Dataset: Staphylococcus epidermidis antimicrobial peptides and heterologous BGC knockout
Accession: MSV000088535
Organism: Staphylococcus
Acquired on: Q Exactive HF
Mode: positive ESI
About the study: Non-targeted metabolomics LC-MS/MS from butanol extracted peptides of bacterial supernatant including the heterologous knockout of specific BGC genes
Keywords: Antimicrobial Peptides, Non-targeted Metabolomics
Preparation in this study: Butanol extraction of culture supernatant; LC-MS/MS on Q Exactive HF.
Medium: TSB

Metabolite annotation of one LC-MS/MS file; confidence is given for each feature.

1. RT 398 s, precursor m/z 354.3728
# Abundant
354.373 [precursor]
# Less abundant
219.048, 130.123 [C7H16NO+], 85.102 [C6H13+], 71.086 [C5H11+], 60.045 [C2H6NO+], 57.071 [C4H9+]
# Low abundance
216.158, 97.102 [C7H13+]
What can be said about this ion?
Ion C23H48NO+, likely [M+H]+ of C23H47NO; structure open.

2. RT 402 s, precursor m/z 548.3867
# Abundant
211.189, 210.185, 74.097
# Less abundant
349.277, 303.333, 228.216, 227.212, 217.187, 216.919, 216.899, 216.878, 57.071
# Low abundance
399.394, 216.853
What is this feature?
No annotation.

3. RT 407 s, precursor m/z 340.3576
# Abundant
340.357 [precursor], 88.076 [C4H10NO+], 71.086 [C5H11+], 57.071 [C4H9+]
# Less abundant
85.102 [C6H13+]
# Low abundance
219.085, 102.092 [C5H12NO+]
Identity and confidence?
Ion C22H46NO+, likely [M+H]+ of C22H45NO; structure open.

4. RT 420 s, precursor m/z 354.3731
# Abundant
354.373 [precursor], 102.092 [C5H12NO+], 57.071 [C4H9+]
# Less abundant
85.102 [C6H13+], 71.086 [C5H11+]
# Low abundance
190.804, 185.941, 166.994, 153.940, 60.045 [C2H6NO+]
Annotation?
Ion C23H48NO+, likely [M+H]+ of C23H47NO; structure open.
Chance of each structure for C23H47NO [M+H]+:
  0.16 CCCCCCCCCCCCCCCCCCNC(=O)CC(C)C (in silico)
  0.84 not listed

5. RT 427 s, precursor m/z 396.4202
# Abundant
396.420 [precursor], 69.070 [C5H9+]
# Less abundant
144.138 [C8H18NO+], 111.117 [C8H15+], 85.102 [C6H13+], 71.086 [C5H11+], 57.071 [C4H9+]
# Low abundance
378.410 [C26H52N+ loss of H2O], 219.062, 126.128 [C8H16N+], 112.113, 109.101 [C8H13+], 99.102, 81.070, 74.061, 67.055 [C5H7+], 60.045 [C2H6NO+], 55.055 [C4H7+]
Annotation?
Ion formula C26H54NO+; adduct and structure open.

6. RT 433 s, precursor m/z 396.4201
# Abundant
396.420 [precursor], 69.071 [C5H9+]
# Less abundant
144.138 [C8H18NO+], 85.102 [C6H13+], 71.086 [C5H11+], 57.071 [C4H9+]
# Low abundance
378.408, 370.801, 303.323, 286.310, 126.128 [C8H16N+], 111.117 [C8H15+], 109.101 [C8H13+], 102.092, 99.102, 98.097, 84.081 [C5H10N+], 81.070, 74.061 [C3H8NO+], 67.055 [C5H7+], 60.045 [C2H6NO+], 58.066 [C3H8N+], 55.055 [C4H7+], 53.003
What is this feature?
Ion formula C26H54NO+; adduct and structure open.

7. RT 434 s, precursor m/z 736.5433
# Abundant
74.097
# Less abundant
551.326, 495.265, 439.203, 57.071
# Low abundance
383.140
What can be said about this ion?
Unassigned.

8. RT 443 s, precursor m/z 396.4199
# Abundant
396.420 [precursor]
# Less abundant
144.138 [C8H18NO+], 85.102 [C6H13+], 71.086 [C5H11+], 69.070 [C5H9+], 57.071 [C4H9+]
# Low abundance
378.409, 303.320, 126.128 [C8H16N+], 111.117 [C8H15+], 102.092 [C5H12NO+], 99.101, 98.097 [C6H12N+], 84.081 [C5H10N+], 74.061 [C3H8NO+], 70.066, 67.055, 60.045 [C2H6NO+], 58.066 [C3H8N+], 55.055 [C4H7+]
Best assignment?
Ion formula C26H54NO+; adduct and structure open.

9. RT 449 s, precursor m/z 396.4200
# Abundant
396.420 [precursor]
# Less abundant
144.138 [C8H18NO+], 85.102 [C6H13+], 71.086 [C5H11+], 69.070 [C5H9+], 57.071 [C4H9+]
# Low abundance
378.410 [C26H52N+ loss of H2O], 303.312, 268.300, 126.128 [C8H16N+], 111.117 [C8H15+], 102.091 [C5H12NO+], 99.101, 98.097 [C6H12N+], 84.081 [C5H10N+], 74.061 [C3H8NO+], 70.066 [C4H8N+], 60.045 [C2H6NO+], 58.066 [C3H8N+], 55.055 [C4H7+]
Identity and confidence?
Ion formula C26H54NO+; adduct and structure open.
